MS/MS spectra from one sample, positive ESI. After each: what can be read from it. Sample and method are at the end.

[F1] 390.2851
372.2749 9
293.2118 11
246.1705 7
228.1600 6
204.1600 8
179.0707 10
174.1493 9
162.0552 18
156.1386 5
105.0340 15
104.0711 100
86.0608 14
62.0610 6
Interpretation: Tentative composition C20H40NO6+. Retention 614 s.
Fragment ions: 372.2749 C20H38NO5+ (H2O lost); 293.2118 C18H29O3+ (C2H11NO3 lost); 246.1705 C12H24NO4+; 228.1600 C12H22NO3+; 204.1600 C10H22NO3+; 179.0707 C10H11O3+; 174.1493 C9H20NO2+; 162.0552 C9H8NO2+; 156.1386 C9H18NO+; 105.0340 C7H5O+; 104.0711 C4H10NO2+; 86.0608 C4H8NO+; 62.0610 C2H8NO+

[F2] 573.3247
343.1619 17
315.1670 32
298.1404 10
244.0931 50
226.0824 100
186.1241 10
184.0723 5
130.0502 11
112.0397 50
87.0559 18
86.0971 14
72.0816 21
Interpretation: Ion C25H45N6O9+, likely [M+H]+ of C25H44N6O9; structure open. Likely class: Carboxylic acids and derivatives. Retention 614 s.
Fragment ions: 343.1619 C14H23N4O6+; 298.1404 C13H20N3O5+; 244.0931 C9H14N3O5+; 226.0824 C9H12N3O4+; 186.1241 C8H16N3O2+; 184.0723 C7H10N3O3+; 130.0502 C5H8NO3+; 112.0397 C5H6NO2+; 87.0559 C3H7N2O+; 86.0971 C5H12N+; 72.0816 C4H10N+

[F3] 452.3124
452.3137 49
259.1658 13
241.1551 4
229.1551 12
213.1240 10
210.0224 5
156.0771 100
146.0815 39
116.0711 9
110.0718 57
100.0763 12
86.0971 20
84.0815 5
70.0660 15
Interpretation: Ion C24H42N3O5+, likely [M+H]+ of C24H41N3O5; structure open. Retention 615 s.
Fragment ions: 452.3137 C24H42N3O5+ (precursor); 259.1658 C12H23N2O4+; 241.1551 C12H21N2O3+; 229.1551 C11H21N2O3+; 213.1240 C10H17N2O3+; 156.0771 C6H10N3O2+; 146.0815 C6H12NO3+; 116.0711 C5H10NO2+; 110.0718 C5H8N3+; 100.0763 C5H10NO+; 86.0971 C5H12N+; 84.0815 C5H10N+; 70.0660 C4H8N+

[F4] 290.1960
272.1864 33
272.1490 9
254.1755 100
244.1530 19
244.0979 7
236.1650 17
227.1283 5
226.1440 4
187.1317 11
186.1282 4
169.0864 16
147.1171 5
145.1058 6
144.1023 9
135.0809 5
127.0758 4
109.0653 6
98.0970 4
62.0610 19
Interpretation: Formula C14H27NO5 ([M+H]+), rings plus double bonds: 2. No structure assigned. Retention 615 s.
Fragment ions: 272.1864 C14H26NO4+ (H2O lost); 254.1755 C14H24NO3+ (2 H2O lost); 236.1650 C14H22NO2+ (3 H2O lost); 227.1283 C12H19O4+ (C2H9NO lost); 226.1440 C12H20NO3+ (C2H8O2 lost); 186.1282 C13H16N+; 147.1171 C11H15+; 144.1023 C7H14NO2+; 135.0809 C9H11O+; 127.0758 C7H11O2+; 109.0653 C7H9O+; 98.0970 C6H12N+; 62.0610 C2H8NO+

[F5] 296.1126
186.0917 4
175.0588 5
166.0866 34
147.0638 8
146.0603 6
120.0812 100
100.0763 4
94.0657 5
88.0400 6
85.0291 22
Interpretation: Ion C14H18NO6+, likely [M+H]+ of C14H17NO6; structure open. Likely class: Carboxylic acids and derivatives. Retention 616 s.
Fragment ions: 186.0917 C12H12NO+; 166.0866 C9H12NO2+; 146.0603 C9H8NO+; 120.0812 C8H10N+; 100.0763 C5H10NO+; 94.0657 C6H8N+; 88.0400 C3H6NO2+; 85.0291 C4H5O2+
Ranked candidates for C14H17NO6 [M+H]+: O=C(CCC(O)C(=O)O)NC(Cc1ccccc1)C(=O)O (in silico), p=20%; 2-[[(1R)-1-carboxy-2-phenylethyl]amino]pentanedioic acid, O=C(O)CCC(NC(Cc1ccccc1)C(=O)O)C(=O)O, p=3%; not listed, p=77%

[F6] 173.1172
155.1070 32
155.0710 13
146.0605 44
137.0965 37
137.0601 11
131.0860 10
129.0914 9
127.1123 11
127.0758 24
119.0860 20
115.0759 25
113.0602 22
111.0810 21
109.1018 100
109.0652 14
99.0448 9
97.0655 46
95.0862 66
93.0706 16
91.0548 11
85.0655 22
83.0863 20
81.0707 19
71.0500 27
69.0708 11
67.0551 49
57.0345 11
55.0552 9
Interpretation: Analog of gamma-Decalactone (CCCCCCC1CCC(=O)O1); mass difference +1.9793, +O -CH2. That gives C9H16O3 ([M+H]+). The scaffold is a hypothesis. Retention 616 s.
Fragment ions: 155.1070 C9H15O2+ (H2O lost); 137.0965 C9H13O+ (2 H2O lost); 127.0758 C7H11O2+ (C2H6O lost); 119.0860 C9H11+ (3 H2O lost); 115.0759 C6H11O2+ (C3H6O lost); 113.0602 C6H9O2+ (C3H8O lost); 111.0810 C7H11O+ (C2H6O2 lost); 109.1018 C8H13+ (CH2O2 + H2O lost); 109.0652 C7H9O+ (C2H8O2 lost); 99.0448 C5H7O2+ (C4H10O lost); 97.0655 C6H9O+ (C3H8O2 lost); 95.0862 C7H11+ (C2H6O3 lost); 93.0706 C7H9+ (C2H8O3 lost); 91.0548 C7H7+ (C2H10O3 lost); 85.0655 C5H9O+ (C4H8O2 lost); 83.0863 C6H11+ (C3H6O3 lost); 81.0707 C6H9+ (C3H8O3 lost); 71.0500 C4H7O+; 69.0708 C5H9+; 67.0551 C5H7+; 57.0345 C3H5O+; 55.0552 C4H7+

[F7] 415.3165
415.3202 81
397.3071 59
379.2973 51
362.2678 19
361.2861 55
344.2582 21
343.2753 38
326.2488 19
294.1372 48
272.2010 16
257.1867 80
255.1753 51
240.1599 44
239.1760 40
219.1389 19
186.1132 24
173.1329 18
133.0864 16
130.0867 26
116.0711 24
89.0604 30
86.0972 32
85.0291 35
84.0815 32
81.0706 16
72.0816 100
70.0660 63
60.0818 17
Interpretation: Ion C22H43N2O5+, likely [M+H]+ of C22H42N2O5; structure open. Retention 617 s.
Fragment ions: 415.3202 C22H43N2O5+ (precursor); 397.3071 C22H41N2O4+ (H2O lost); 379.2973 C22H39N2O3+ (2 H2O lost); 361.2861 C22H37N2O2+ (3 H2O lost); 344.2582 C22H34NO2+ (H9NO3 lost); 343.2753 C22H35N2O+ (H8O4 lost); 326.2488 C22H32NO+ (H11NO4 lost); 257.1867 C13H25N2O3+; 240.1599 C13H22NO3+; 239.1760 C13H23N2O2+; 219.1389 C14H19O2+; 186.1132 C9H16NO3+; 173.1329 C13H17+; 130.0867 C6H12NO2+; 116.0711 C5H10NO2+; 86.0972 C5H12N+; 85.0291 C4H5O2+; 84.0815 C5H10N+; 81.0706 C6H9+; 72.0816 C4H10N+; 70.0660 C4H8N+; 60.0818 C3H10N+

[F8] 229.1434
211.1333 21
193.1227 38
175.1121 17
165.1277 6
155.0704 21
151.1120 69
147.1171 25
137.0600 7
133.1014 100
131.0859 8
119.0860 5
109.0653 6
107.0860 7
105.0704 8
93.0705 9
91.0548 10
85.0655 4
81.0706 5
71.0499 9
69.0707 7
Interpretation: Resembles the [M+H]+ spectrum of 12-hydroxyjasmonic acid (O=C(O)CC1CCC(=O)C1CC=CCCO, m/z 227.1278); the precursor differs by +H2. Likely C12H20O4, observed as [M+H]+. Treat the relationship as a lead only. Retention 618 s.
Fragment ions: 211.1333 C12H19O3+ (H2O lost); 193.1227 C12H17O2+ (2 H2O lost); 175.1121 C12H15O+ (3 H2O lost); 165.1277 C11H17O+ (CH2O2 + H2O lost); 155.0704 C8H11O3+ (C4H10O lost); 151.1120 C10H15O+ (C2H6O3 lost); 147.1171 C11H15+ (CH6O4 lost); 133.1014 C10H13+ (C2H8O4 lost); 131.0859 C10H11+ (C2H10O4 lost); 119.0860 C9H11+; 109.0653 C7H9O+; 107.0860 C8H11+; 105.0704 C8H9+; 93.0705 C7H9+; 91.0548 C7H7+; 85.0655 C5H9O+; 81.0706 C6H9+

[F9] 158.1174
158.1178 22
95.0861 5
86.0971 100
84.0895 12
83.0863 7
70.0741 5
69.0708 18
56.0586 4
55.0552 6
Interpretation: Composition C8H16NO2+; not identified further. Retention 619 s.
Fragment ions: 158.1178 C8H16NO2+ (precursor); 95.0861 C7H11+ (CH5NO2 lost); 86.0971 C5H12N+ (C3H4O2 lost); 83.0863 C6H11+ (C2H5NO2 lost); 69.0708 C5H9+ (C3H7NO2 lost); 55.0552 C4H7+

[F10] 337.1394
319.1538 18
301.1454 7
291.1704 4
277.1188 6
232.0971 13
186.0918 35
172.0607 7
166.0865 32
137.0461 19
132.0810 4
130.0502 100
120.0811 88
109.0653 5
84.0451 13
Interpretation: Ion C16H21N2O6+, likely [M+H]+ of C16H20N2O6; structure open. Likely class: Carboxylic acids and derivatives. Retention 620 s.
Fragment ions: 277.1188 C14H17N2O4+ (C2H4O2 lost); 232.0971 C13H14NO3+; 186.0918 C12H12NO+; 172.0607 C7H10NO4+; 166.0865 C9H12NO2+; 137.0461 C4H9O5+; 132.0810 C9H10N+; 130.0502 C5H8NO3+; 120.0811 C8H10N+; 109.0653 C7H9O+; 84.0451 C4H6NO+
Ranked candidates for C16H20N2O6 [M+H]+: CC(=O)NC(CCC(=O)NC(Cc1ccccc1)C(=O)O)C(=O)O (in silico), p=19%; not listed, p=81%

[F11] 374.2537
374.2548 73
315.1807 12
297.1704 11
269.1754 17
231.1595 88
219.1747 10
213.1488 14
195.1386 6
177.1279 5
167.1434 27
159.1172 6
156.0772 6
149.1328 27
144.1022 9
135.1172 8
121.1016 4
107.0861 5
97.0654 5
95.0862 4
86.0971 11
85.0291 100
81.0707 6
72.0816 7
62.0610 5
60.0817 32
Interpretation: Fragments are those of a acylcarnitine. Mass fits CAR 12:1;O2, C19H35NO6, as [M+H]+. Only the carbons, unsaturation and extra oxygens of the chain are known. Retention 621 s.
Fragment ions: 374.2548 C19H36NO6+ (precursor); 315.1807 C16H27O6+ (C3H9N lost); 297.1704 C16H25O5+ (C3H11NO lost); 269.1754 C15H25O4+; 231.1595 C12H23O4+; 213.1488 C12H21O3+; 195.1386 C12H19O2+; 177.1279 C12H17O+; 167.1434 C11H19O+; 159.1172 C12H15+; 149.1328 C11H17+; 144.1022 C7H14NO2+; 135.1172 C10H15+; 121.1016 C9H13+; 107.0861 C8H11+; 97.0654 C6H9O+; 95.0862 C7H11+; 86.0971 C5H12N+; 85.0291 C4H5O2+; 81.0707 C6H9+; 72.0816 C4H10N+; 62.0610 C2H8NO+; 60.0817 C3H10N+

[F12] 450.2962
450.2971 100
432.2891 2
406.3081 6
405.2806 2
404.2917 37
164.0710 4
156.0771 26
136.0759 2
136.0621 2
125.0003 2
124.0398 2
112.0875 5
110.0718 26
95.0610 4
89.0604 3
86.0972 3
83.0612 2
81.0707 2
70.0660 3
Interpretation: Ion C24H40N3O5+, likely [M+H]+ of C24H39N3O5; structure open. Likely class: Carboxylic acids and derivatives. Retention 622 s.
Fragment ions: 450.2971 C24H40N3O5+ (precursor); 432.2891 C24H38N3O4+ (H2O lost); 406.3081 C23H40N3O3+ (CO2 lost); 404.2917 C23H38N3O3+ (CH2O2 lost); 164.0710 C9H10NO2+; 156.0771 C6H10N3O2+; 136.0759 C8H10NO+; 124.0398 C6H6NO2+; 112.0875 C5H10N3+; 110.0718 C5H8N3+; 95.0610 C5H7N2+; 86.0972 C5H12N+; 83.0612 C4H7N2+; 81.0707 C6H9+; 70.0660 C4H8N+

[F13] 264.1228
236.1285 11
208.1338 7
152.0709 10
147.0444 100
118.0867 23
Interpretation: Ion C14H18NO4+, likely [M+H]+ of C14H17NO4; structure open. Retention 623 s.
Fragment ions: 236.1285 C13H18NO3+ (CO lost); 208.1338 C12H18NO2+ (C2O2 lost); 152.0709 C8H10NO2+; 147.0444 C9H7O2+; 118.0867 C5H12NO2+

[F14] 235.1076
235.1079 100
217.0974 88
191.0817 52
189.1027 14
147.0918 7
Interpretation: Composition C12H15N2O3+; not identified further. Retention 624 s.
Fragment ions: 235.1079 C12H15N2O3+ (precursor); 217.0974 C12H13N2O2+ (H2O lost); 191.0817 C10H11N2O2+ (C2H4O lost); 189.1027 C11H13N2O+ (CH2O2 lost); 147.0918 C9H11N2+ (C3H4O3 lost)

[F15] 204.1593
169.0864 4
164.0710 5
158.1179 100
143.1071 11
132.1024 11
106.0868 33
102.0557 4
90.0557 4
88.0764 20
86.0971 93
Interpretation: Composition C10H22NO3+; not identified further. Retention 624 s.
Fragment ions: 158.1179 C8H16NO2+ (C2H6O lost); 143.1071 C8H15O2+ (C2H7NO lost); 132.1024 C6H14NO2+ (C4H8O lost); 106.0868 C4H12NO2+ (C6H10O lost); 102.0557 C4H8NO2+; 90.0557 C3H8NO2+; 88.0764 C4H10NO+; 86.0971 C5H12N+

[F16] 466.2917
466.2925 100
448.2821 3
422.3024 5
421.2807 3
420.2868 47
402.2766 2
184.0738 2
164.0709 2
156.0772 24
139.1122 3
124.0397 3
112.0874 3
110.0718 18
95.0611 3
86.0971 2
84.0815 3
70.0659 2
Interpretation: C24H40N3O6+ fits the precursor and fragments; [M+H]+ of C24H39N3O6. Structure not assigned. Retention 624 s.
Fragment ions: 466.2925 C24H40N3O6+ (precursor); 448.2821 C24H38N3O5+ (H2O lost); 422.3024 C23H40N3O4+ (CO2 lost); 420.2868 C23H38N3O4+ (CH2O2 lost); 402.2766 C23H36N3O3+ (CH2O2 + H2O lost); 164.0709 C9H10NO2+; 156.0772 C6H10N3O2+; 139.1122 C9H15O+; 124.0397 C6H6NO2+; 112.0874 C5H10N3+; 110.0718 C5H8N3+; 95.0611 C5H7N2+; 86.0971 C5H12N+; 84.0815 C5H10N+; 70.0659 C4H8N+

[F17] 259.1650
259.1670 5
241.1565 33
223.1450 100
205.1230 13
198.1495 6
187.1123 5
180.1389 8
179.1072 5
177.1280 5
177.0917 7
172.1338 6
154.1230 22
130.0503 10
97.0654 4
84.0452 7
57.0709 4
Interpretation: Ion C12H23N2O4+, likely [M+H]+ of C12H22N2O4; structure open. Likely class: Fatty Acyls. Retention 625 s.
Fragment ions: 259.1670 C12H23N2O4+ (precursor); 241.1565 C12H21N2O3+ (H2O lost); 223.1450 C12H19N2O2+ (2 H2O lost); 198.1495 C11H20NO2+ (CH3NO2 lost); 180.1389 C11H18NO+ (CH5NO3 lost); 179.1072 C11H15O2+ (CH8N2O2 lost); 177.0917 C11H13O2+ (CH10N2O2 lost); 172.1338 C9H18NO2+ (C3H5NO2 lost); 154.1230 C9H16NO+; 130.0503 C5H8NO3+; 97.0654 C6H9O+; 84.0452 C4H6NO+; 57.0709 C4H9+

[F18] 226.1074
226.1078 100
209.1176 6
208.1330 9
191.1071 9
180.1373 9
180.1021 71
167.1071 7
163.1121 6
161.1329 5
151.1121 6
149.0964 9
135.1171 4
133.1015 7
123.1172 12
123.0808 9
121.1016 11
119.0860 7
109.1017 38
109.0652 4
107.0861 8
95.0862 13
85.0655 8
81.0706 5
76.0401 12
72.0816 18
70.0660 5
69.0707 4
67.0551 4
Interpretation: Tentative composition C11H16NO4+. Retention 627 s.
Fragment ions: 226.1078 C11H16NO4+ (precursor); 180.1021 C10H14NO2+ (CH2O2 lost); 167.1071 C10H15O2+ (CHNO2 lost); 151.1121 C10H15O+ (CHNO3 lost); 149.0964 C10H13O+ (CH3NO3 lost); 135.1171 C10H15+ (CHNO4 lost); 133.1015 C10H13+ (CH3NO4 lost); 123.1172 C9H15+; 123.0808 C8H11O+; 121.1016 C9H13+; 119.0860 C9H11+; 109.1017 C8H13+; 109.0652 C7H9O+; 107.0861 C8H11+; 95.0862 C7H11+; 85.0655 C5H9O+; 81.0706 C6H9+; 76.0401 C2H6NO2+; 72.0816 C4H10N+; 70.0660 C4H8N+; 69.0707 C5H9+; 67.0551 C5H7+

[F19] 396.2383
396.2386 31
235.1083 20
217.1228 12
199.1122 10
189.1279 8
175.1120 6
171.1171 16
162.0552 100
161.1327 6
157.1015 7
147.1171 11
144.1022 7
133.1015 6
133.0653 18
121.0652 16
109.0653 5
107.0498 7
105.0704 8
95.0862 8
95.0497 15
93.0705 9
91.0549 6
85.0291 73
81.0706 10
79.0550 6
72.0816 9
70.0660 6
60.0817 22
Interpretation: CAR 14:4;O2, C21H33NO6, [M+H]+; acylcarnitine by its class-specific fragments. Retention 627 s.
Fragment ions: 396.2386 C21H34NO6+ (precursor); 217.1228 C14H17O2+; 199.1122 C14H15O+; 189.1279 C13H17O+; 175.1120 C12H15O+; 171.1171 C13H15+; 162.0552 C9H8NO2+; 161.1327 C12H17+; 157.1015 C12H13+; 147.1171 C11H15+; 144.1022 C7H14NO2+; 133.1015 C10H13+; 133.0653 C9H9O+; 121.0652 C8H9O+; 109.0653 C7H9O+; 107.0498 C7H7O+; 105.0704 C8H9+; 95.0862 C7H11+; 95.0497 C6H7O+; 93.0705 C7H9+; 91.0549 C7H7+; 85.0291 C4H5O2+; 81.0706 C6H9+; 79.0550 C6H7+; 72.0816 C4H10N+; 70.0660 C4H8N+; 60.0817 C3H10N+

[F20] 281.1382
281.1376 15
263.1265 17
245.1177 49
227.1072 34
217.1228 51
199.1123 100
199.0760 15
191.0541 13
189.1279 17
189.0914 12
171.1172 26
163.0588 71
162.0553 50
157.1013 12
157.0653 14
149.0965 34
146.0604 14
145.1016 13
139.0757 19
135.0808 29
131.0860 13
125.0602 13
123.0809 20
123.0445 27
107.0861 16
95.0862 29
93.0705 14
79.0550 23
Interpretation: Ion C15H21O5+, likely [M+H]+ of C15H20O5; structure open. Retention 630 s.
Fragment ions: 281.1376 C15H21O5+ (precursor); 245.1177 C15H17O3+ (2 H2O lost); 227.1072 C15H15O2+ (3 H2O lost); 217.1228 C14H17O2+ (CH2O2 + H2O lost); 199.1123 C14H15O+ (CH6O4 lost); 199.0760 C13H11O2+ (C2H10O3 lost); 189.1279 C13H17O+ (C2H4O4 lost); 189.0914 C12H13O2+ (C3H8O3 lost); 171.1172 C13H15+; 157.1013 C12H13+; 149.0965 C10H13O+; 145.1016 C11H13+; 139.0757 C8H11O2+; 135.0808 C9H11O+; 131.0860 C10H11+; 125.0602 C7H9O2+; 123.0809 C8H11O+; 123.0445 C7H7O2+; 107.0861 C8H11+; 95.0862 C7H11+; 93.0705 C7H9+; 79.0550 C6H7+

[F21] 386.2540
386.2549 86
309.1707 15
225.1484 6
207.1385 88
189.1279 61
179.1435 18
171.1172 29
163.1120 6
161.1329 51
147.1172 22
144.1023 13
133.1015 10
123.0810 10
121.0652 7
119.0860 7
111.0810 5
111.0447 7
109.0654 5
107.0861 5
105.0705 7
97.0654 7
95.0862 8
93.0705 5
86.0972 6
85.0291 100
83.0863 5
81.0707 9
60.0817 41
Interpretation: Level 3: CAR 13:2;O2 | C20H35NO6 | [M+H]+. Retention 630 s.
Fragment ions: 386.2549 C20H36NO6+ (precursor); 309.1707 C17H25O5+ (C3H11NO lost); 225.1484 C13H21O3+; 207.1385 C13H19O2+; 189.1279 C13H17O+; 179.1435 C12H19O+; 171.1172 C13H15+; 163.1120 C11H15O+; 161.1329 C12H17+; 147.1172 C11H15+; 144.1023 C7H14NO2+; 133.1015 C10H13+; 123.0810 C8H11O+; 121.0652 C8H9O+; 119.0860 C9H11+; 111.0810 C7H11O+; 111.0447 C6H7O2+; 109.0654 C7H9O+; 107.0861 C8H11+; 105.0705 C8H9+; 97.0654 C6H9O+; 95.0862 C7H11+; 93.0705 C7H9+; 86.0972 C5H12N+; 85.0291 C4H5O2+; 83.0863 C6H11+; 81.0707 C6H9+; 60.0817 C3H10N+

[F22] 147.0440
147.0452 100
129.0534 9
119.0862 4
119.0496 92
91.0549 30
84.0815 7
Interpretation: Composition C9H7O2+; not identified further. Retention 630 s.
Fragment ions: 147.0452 C9H7O2+ (precursor); 119.0496 C8H7O+ (CO lost); 91.0549 C7H7+ (C2O2 lost)

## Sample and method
Source: Mus musculus
MS platform: Q-Exactive
Study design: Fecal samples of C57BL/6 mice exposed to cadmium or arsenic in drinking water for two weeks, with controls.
Material: feces
Medium: drinking water
Time: 2 weeks exposure
Strain: C57BL/6
Method: nanoLC Q-Exactive positive DDA
Title: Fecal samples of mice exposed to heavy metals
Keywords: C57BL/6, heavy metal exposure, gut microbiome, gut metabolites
